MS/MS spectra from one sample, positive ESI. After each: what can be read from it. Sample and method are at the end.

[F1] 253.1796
large: 57.0705 [C4H9+ loss of C11H16O3]	69.0705 [C5H9+ loss of C10H16O3]	81.0704 [C6H9+ loss of C9H16O3]	95.0859 [C7H11+ loss of C8H14O3]	109.1014 [C8H13+ loss of C7H12O3]	141.0546 [C7H9O3+ loss of C8H16]	155.0855 [C12H11+ loss of C3H14O3]	159.1167	169.1011 [C13H13+ loss of C2H12O3]	171.1171 [C13H15+ loss of C2H10O3]	173.1323	185.1323 [C14H17+ loss of CH8O3]	197.1170 [C11H17O3+ loss of C4H8]	197.1332	199.1479 [C15H19+ loss of 3 H2O]	211.1476. medium: 67.0549 [C5H7+ loss of C10H18O3]	83.0860 [C6H11+ loss of C9H14O3]	107.0858 [C8H11+ loss of C7H14O3]	131.0857	133.1010	143.0855	145.1010	147.1164	157.1015 [C12H13+ loss of C3H12O3]	179.1061 [C11H15O2+ loss of C4H10O]	183.1168 [C14H15+ loss of CH10O3]	213.1626.
Result: Likely formula C15H24O3 ([M+H]+, ion C15H25O3+). Estimated probability 0.91. Eluted at 8.1 min.

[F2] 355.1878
large: 74.0970	253.1948 [C19H25+ loss of CH3NaO4]	355.1875 [C20H28NaO4+ precursor]. medium: 211.1480 [C16H19+ loss of C4H9NaO4]	299.1999. small: 57.0706 [C4H9+]	60.0450	73.0471	81.0702 [C6H9+]	91.0574	95.0857 [C7H11+]	107.0855 [C8H11+]	119.0856 [C9H11+]	121.1011	133.1012	155.0851 [C12H11+]	159.1167	169.1009 [C13H13+ loss of C7H15NaO4]	173.1320	183.1169 [C14H15+ loss of C6H13NaO4]	197.1322 [C15H17+ loss of C5H11NaO4]	209.1319 [C16H17+ loss of C4H11NaO4]	213.0913 [C14H13O2+ loss of C6H15NaO2]	251.1785	281.1889 [C18H26NaO+ loss of C2H2O3]	293.1877 [C19H26NaO+ loss of CH2O3]	314.2106	337.1778 [C20H26NaO3+ loss of H2O].
Result: Likely formula C20H28O4 ([M+Na]+, ion C20H28NaO4+). Estimated probability 0.91. Eluted at 8.1 min.

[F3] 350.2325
large: 74.0970	81.0704 [C6H9+]	93.0705 [C7H9+]	95.0859 [C7H11+]	105.0701 [C8H9+]	107.0857 [C8H11+]	109.1012 [C8H13+]	119.0857 [C9H11+]	133.1014	145.1011	147.1168	157.1013 [C12H13+ loss of C8H19NO4]	159.1168	169.1012 [C13H13+ loss of C7H19NO4]	171.1165 [C13H15+ loss of C7H17NO4]	173.1322	211.1479	227.1794 [C17H23+ loss of C3H9NO4]	241.1945 [C18H25+ loss of C2H7NO4]	251.1796 [C19H23+ loss of CH9NO4]	269.1897 [C19H25O+ loss of CH7NO3]	287.2000 [C19H27O2+ loss of CH5NO2]	306.1488. medium: 123.0805 [C8H11O+]	185.1324 [C14H17+ loss of C6H15NO4]	195.1168	199.1480 [C15H19+ loss of C5H13NO4]	209.1329.
Result: Ion formula C20H32NO4+; adduct and structure open. Estimated probability 1.00. Eluted at 8.1 min.

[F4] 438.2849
large: 74.0970. medium: 57.0705 [C4H9+]	95.0860 [C7H11+]	107.0858 [C8H11+]	109.1014 [C8H13+]	121.1015	131.0856	133.1013	381.2028	397.1808. small: 75.1002	81.0705 [C6H9+]	93.0704 [C7H9+]	119.0860 [C9H11+]	123.1168	145.1012	147.1168	157.1015 [C12H13+]	159.1159	171.1167 [C13H15+]	185.1321 [C14H17+]	187.1479 [C14H19+]	199.1473	211.1482 [C16H19+]	267.2106	285.2196	382.2057	398.1846.
Result: Ion formula C24H40NO6+; adduct and structure open. Estimated probability 0.91. Eluted at 8.1 min.

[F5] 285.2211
large: 69.0705 [C5H9+]	81.0705 [C6H9+]	93.0703 [C7H9+ loss of C13H20O]	95.0859 [C7H11+ loss of C13H18O]	105.0702 [C8H9+ loss of C12H20O]	107.0859 [C8H11+ loss of C12H18O]	109.1016 [C8H13+ loss of C12H16O]	119.0858 [C9H11+ loss of C11H18O]	121.1013	131.0856	133.1011	143.0855 [C11H11+ loss of C9H18O]	145.1012	147.1170	149.0961 [C10H13O+ loss of C10H16]	157.1011 [C12H13+ loss of C8H16O]	159.1168	171.1169 [C13H15+ loss of C7H14O]	173.1323	185.1328 [C14H17+ loss of C6H12O]	187.1481 [C14H19+ loss of C6H10O]	197.1322 [C15H17+ loss of C5H12O]	199.1480 [C15H19+ loss of C5H10O]	213.1281 [C15H17O+ loss of C5H12]	213.1634 [C16H21+ loss of C4H8O]	239.1790 [C18H23+ loss of C2H6O]	241.1940	285.2205 [C20H29O+ precursor].
Result: Ion formula C20H29O+; adduct and structure open. Estimated probability 1.00. Eluted at 8.1 min.

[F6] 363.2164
large: 69.0341 [C4H5O+]	74.0970	109.1015 [C8H13+]	121.0286 [C7H5O2+]	163.0754 [C10H11O2+]	175.1118 [C12H15O+ loss of C9H16O4]	227.1431 [C16H19O+ loss of C5H12O4]	245.1535 [C16H21O2+ loss of C5H10O3]. medium: 81.0704 [C6H9+]	93.0704 [C7H9+]	95.0859 [C7H11+]	105.0701 [C8H9+]	107.0858 [C8H11+]	119.0856 [C9H11+]	121.0650 [C8H9O+]	121.1013	135.0805 [C9H11O+]	143.0856 [C11H11+]	147.0805 [C10H11O+]	147.1167	159.1169	161.0964 [C11H13O+]	171.0806 [C12H11O+ loss of C9H20O4]	187.1117 [C13H15O+ loss of C8H16O4]	189.0910 [C12H13O2+ loss of C9H18O3]	199.1482 [C15H19+ loss of C6H12O5]	225.1640 [C17H21+ loss of C4H10O5]	305.1750 [C18H25O4+ loss of C3H6O].
Result: Likely formula C21H30O5 ([M+H]+, ion C21H31O5+). Estimated probability 0.98. Eluted at 8.2 min.

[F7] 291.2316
large: 93.0703 [C7H9+ loss of C12H22O2]	95.0859 [C7H11+ loss of C12H20O2]	97.1015 [C7H13+ loss of C12H18O2]	107.0858 [C8H11+ loss of C11H20O2]	121.1013	135.1168	149.1324 [C11H17+ loss of C8H14O2]. medium: 55.0549 [C4H7+]	67.0549 [C5H7+]	69.0705 [C5H9+]	81.0704 [C6H9+]	83.0860 [C6H11+]	109.1014 [C8H13+ loss of C11H18O2]	111.1170 [C8H15+ loss of C11H16O2]	119.0858 [C9H11+ loss of C10H20O2]	123.1169	133.1011	139.1116	147.1167	150.1356	163.1480 [C12H19+ loss of C7H12O2]	273.0543	291.2307 [C19H31O2+ precursor]. small: 57.0705 [C4H9+]	79.0548 [C6H7+]	159.1170	235.1692 [C15H23O2+ loss of C4H8]	249.1848 [C16H25O2+ loss of C3H6].
Result: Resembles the [M+H-H2O]+ spectrum of FA 18:3;O (m/z 277.2162); the precursor differs by +CH2. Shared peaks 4, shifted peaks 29. That gives C19H31O2+. Most simply one more CH2 (methylated form or homolog), position undetermined. Treat the relationship as a lead only. Eluted at 8.2 min.

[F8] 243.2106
large: 173.1325	187.1481 [C14H19+ loss of C4H8]	243.2106 [C18H27+ precursor]. medium: 69.0705 [C5H9+ loss of C13H18]	81.0704 [C6H9+ loss of C12H18]	95.0860 [C7H11+ loss of C11H16]	105.0702 [C8H9+ loss of C10H18]	107.0858 [C8H11+ loss of C10H16]	109.1015 [C8H13+ loss of C10H14]	119.0857 [C9H11+ loss of C9H16]	121.1013	133.1013	135.1169	145.1012	147.1168	149.1325 [C11H17+ loss of C7H10]	159.1168	161.1325 [C12H17+ loss of C6H10]	201.1637 [C15H21+ loss of C3H6]. small: 55.0550 [C4H7+ loss of C14H20]	83.0862 [C6H11+ loss of C12H16]	93.0703 [C7H9+ loss of C11H18]	123.1169	131.0857	163.1482 [C12H19+ loss of C6H8]	174.1361	175.1483 [C13H19+ loss of C5H8]	188.1517.
Result: Ion formula C18H27+; adduct and structure open. Estimated probability 1.00. Eluted at 8.2 min.

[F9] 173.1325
large: 57.0342	131.0856	173.1324. medium: 119.0858 [C9H11+ loss of C4H6]	145.1008	146.0811	148.0969	158.1090 [C12H14+•]. small: 56.0503	57.0704	81.0703 [C6H9+ loss of C7H8]	86.0604	90.9038	91.0545 [C7H7+ loss of C6H10]	104.0710	105.0702 [C8H9+ loss of C5H8]	117.0701 [C9H9+ loss of C4H8]	122.0193	128.0709	131.9301	132.0656	132.0788	132.0903	133.1012	143.0855	149.9404	150.0141	158.0834.
Result: Ion formula C13H17+; adduct and structure open. Estimated probability 0.97. Eluted at 8.2 min.

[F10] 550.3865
large: 550.3868 [C33H53NNaO4+ precursor]. medium: 74.0970 [C4H12N+]. small: 57.0705 [C4H9+]	81.0704 [C6H9+]	82.0269	93.0703 [C7H9+]	95.0857 [C7H11+]	107.0859 [C8H11+]	109.1016 [C8H13+]	133.1014	135.1172	159.1160	253.1950.
Result: Ion formula C33H53NNaO4+; adduct and structure open. Another ion of the same compound would help confirm this. Estimated probability 0.91. Eluted at 8.2 min.

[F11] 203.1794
large: 69.0704 [C5H9+ loss of C10H14]	81.0703 [C6H9+ loss of C9H14]	95.0494	95.0859 [C7H11+ loss of C8H12]	105.0700 [C8H9+ loss of C7H14]	107.0858 [C8H11+ loss of C7H12]	109.1013 [C8H13+ loss of C7H10]	119.0857 [C9H11+ loss of C6H12]	121.1013	133.1010	145.1011	147.1166	157.1012	159.1167	161.1325 [C12H17+ loss of C3H6]	185.1323	203.1789 [C15H23+ precursor]. medium: 67.0547 [C5H7+ loss of C10H16]	91.0543 [C7H7+ loss of C8H16]	93.0703 [C7H9+ loss of C8H14]	97.0652	131.0856	143.0856	147.0807	161.0960	170.1087	175.1480 [C13H19+ loss of C2H4]	187.1483 [C14H19+ loss of CH4].
Result: Ion formula C15H23+; adduct and structure open. Estimated probability 1.00. Eluted at 8.2 min.

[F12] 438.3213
large: 74.0970. medium: 57.0706 [C4H9+]	171.1167 [C13H15+]. small: 60.0451	75.1003	81.0703	95.0860 [C7H11+]	107.0858 [C8H11+]	109.1017	121.1013	133.1015	157.1008 [C12H13+]	183.1167 [C14H15+]	195.1164	197.1329	209.1328	218.7828	265.1942	379.1861	381.2030.
Result: Ion formula C25H44NO5+; adduct and structure open. Estimated probability 0.98. Eluted at 8.3 min.

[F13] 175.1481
large: 133.1012	175.1479 [C13H19+ precursor]. medium: 67.0548 [C5H7+ loss of C8H12]	81.0704 [C6H9+ loss of C7H10]	95.0860 [C7H11+ loss of C6H8]	104.0709	105.0702 [C8H9+ loss of C5H10]	107.0858 [C8H11+ loss of C5H8]	119.0857 [C9H11+ loss of C4H8]	121.1013	128.0707	148.0968. small: 55.0549 [C4H7+ loss of C9H12]	56.0500	57.0341	69.0705 [C5H9+ loss of C8H10]	79.0546 [C6H7+ loss of C7H12]	88.0221	91.0547 [C7H7+ loss of C6H12]	93.0703 [C7H9+ loss of C6H10]	119.0489	131.0852	134.1046	135.0440	147.1167	151.9379	158.0812	163.0391.
Result: Ion formula C13H19+; adduct and structure open. Estimated probability 0.99. Eluted at 8.3 min.

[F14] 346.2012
large: 95.0859 [C7H11+]	107.0858 [C8H11+]	121.1014	165.0911 [C10H13O2+ loss of C10H15NO2]	167.1067 [C10H15O2+ loss of C10H13NO2]	173.1325	187.1116 [C13H15O+ loss of C7H13NO3]	303.1952 [C19H27O3+ loss of HNCO]	315.1949. medium: 69.0705 [C5H9+]	74.0970	81.0704 [C6H9+]	93.0703 [C7H9+]	109.1016 [C8H13+]	119.0857 [C9H11+]	133.1011	147.0802 [C10H11O+ loss of C10H17NO3]	147.1169	149.0960 [C10H13O+ loss of C10H15NO3]	159.1169	161.0600 [C10H9O2+ loss of C10H19NO2]	163.0752 [C10H11O2+ loss of C10H17NO2]	201.1272 [C14H17O+ loss of C6H11NO3]	243.1739 [C17H23O+ loss of C3H5NO3]	261.1483 [C16H21O3+ loss of C4H7NO]	269.1892	283.1695 [C19H23O2+ loss of CH5NO2]	298.1921.
Result: Ion formula C20H28NO4+; adduct and structure open. Estimated probability 1.00. Eluted at 8.4 min.

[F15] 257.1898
large: 69.0705 [C5H9+ loss of C13H16O]	81.0705 [C6H9+ loss of C12H16O]	95.0859 [C7H11+ loss of C11H14O]	109.1016 [C8H13+ loss of C10H12O]	145.1015	183.1172 [C14H15+ loss of C4H10O]	201.1636 [C15H21+ loss of C3H4O]	218.0281	257.1891 [C18H25O+ precursor]. medium: 105.0702 [C8H9+ loss of C10H16O]	107.0857 [C8H11+ loss of C10H14O]	119.0857 [C9H11+ loss of C9H14O]	121.1010	131.0852	133.0649 [C9H9O+ loss of C9H16]	133.1011	143.0857 [C11H11+ loss of C7H14O]	147.0803 [C10H11O+ loss of C8H14]	147.1166	155.0858 [C12H11+ loss of C6H14O]	157.1007 [C12H13+ loss of C6H12O]	159.1163	161.1323 [C12H17+ loss of C6H8O]	171.1167 [C13H15+ loss of C5H10O]	187.1473	199.1117 [C14H15O+ loss of C4H10]	199.1476 [C15H19+ loss of C3H6O]	213.1633 [C16H21+ loss of C2H4O].
Result: Ion formula C18H25O+; adduct and structure open. Estimated probability 0.98. Eluted at 8.4 min.

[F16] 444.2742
large: 74.0970 [C4H12N+]	95.0859 [C7H11+]	155.0854 [C12H11+]	159.1169	173.1325	197.1326 [C15H17+]	225.1637 [C17H21+]	267.2107 [C20H27+ loss of C6H11NO5]. medium: 57.0706 [C4H9+]	81.0705 [C6H9+]	107.0858 [C8H11+]	109.1015 [C8H13+]	169.1012 [C13H13+]	171.1170 [C13H15+]	183.1171 [C14H15+]	185.1333 [C14H17+]	199.1480 [C15H19+]	211.1479 [C16H19+]	226.1668	268.2136. small: 60.0451 [C2H6NO+]	93.0704 [C7H9+]	119.0859 [C9H11+]	121.1013	147.1168	174.1360	201.1269 [C14H17O+]	379.1852.
Result: Ion formula C26H38NO5+; adduct and structure open. Estimated probability 0.92. Eluted at 8.5 min.

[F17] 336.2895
large: 74.0970	321.1823. medium: 57.0706 [C4H9+]. small: 75.1004	81.0704 [C6H9+]	93.0704	95.0860 [C7H11+]	101.0601	107.0858	109.1016	119.0858 [C9H11+]	121.1013	123.1170	133.1013	135.1168	175.1481 [C13H19+ loss of C8H19NO2].
Result: Ion formula C21H38NO2+; adduct and structure open. Estimated probability 1.00. Eluted at 8.5 min.

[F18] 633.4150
large: 317.2109 [C20H29O3+]. medium: 74.0971	271.2056 [C19H27O+]	318.2139. small: 163.1116 [C11H15O+]	189.1280	215.1428 [C15H19O+]	253.1951 [C19H25+]	319.2169.
Result: Ion formula C40H57O6+; adduct and structure open. Class: Prenol lipids. Estimated probability 0.98. Eluted at 8.5 min.

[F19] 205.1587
large: 161.1325 [C12H17+ loss of C2H4O]	163.1481 [C12H19+ loss of C2H2O]	205.1588 [C14H21O+ precursor]. medium: 69.0705 [C5H9+ loss of C9H12O]	95.0860 [C7H11+ loss of C7H10O]	107.0858 [C8H11+ loss of C6H10O]	109.1015 [C8H13+ loss of C6H8O]	119.0858 [C9H11+ loss of C5H10O]	121.1013	135.1169	147.1168	149.0962 [C10H13O+ loss of C4H8]	149.1328 [C11H17+ loss of C3H4O]	164.1516. small: 81.0704 [C6H9+ loss of C8H12O]	83.0861 [C6H11+ loss of C8H10O]	85.0653 [C5H9O+ loss of C9H12]	93.0703 [C7H9+ loss of C7H12O]	99.0809 [C6H11O+ loss of C8H10]	105.0702 [C8H9+ loss of C6H12O]	123.0807 [C8H11O+ loss of C6H10]	123.1168	133.1009	135.0805 [C9H11O+ loss of C5H10]	145.1012	162.1360	187.1484 [C14H19+ loss of H2O]	192.0932.
Result: Ion formula C14H21O+; adduct and structure open. Estimated probability 1.00. Eluted at 8.5 min.

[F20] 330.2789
large: 60.0451 [C2H6NO+]	69.0705 [C5H9+]	70.0657 [C4H8N+]	81.0704 [C6H9+]	93.0703 [C7H9+]	95.0859 [C7H11+]	105.0701 [C8H9+]	107.0858 [C8H11+]	109.1015 [C8H13+]	112.0760 [C6H10NO+]	119.0857 [C9H11+]	121.1015	123.1169	133.1011	135.1169	145.1013	147.1165	159.1167	161.1323 [C12H17+ loss of C10H19NO]	163.1481 [C12H19+ loss of C10H17NO]	165.0910	271.2033	271.2396	285.1850	287.1997	313.1794	330.2787 [C22H36NO+ precursor]. medium: 199.1479 [C15H19+ loss of C7H17NO].
Result: Ion formula C22H36NO+; adduct and structure open. Estimated probability 0.97. Eluted at 8.5 min.

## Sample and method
Source given for the study: environmental samples
Instrument: Q Exactive HF
Preparation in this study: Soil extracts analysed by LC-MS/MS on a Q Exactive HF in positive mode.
Run details: method: positive mode LC-MS/MS, Q Exactive HF; setting: forest; material: forest soil
Title: Tuebingen Forest Soil Meta-Metabolome
Keywords: Soil, Meta-Metabolome
Accession: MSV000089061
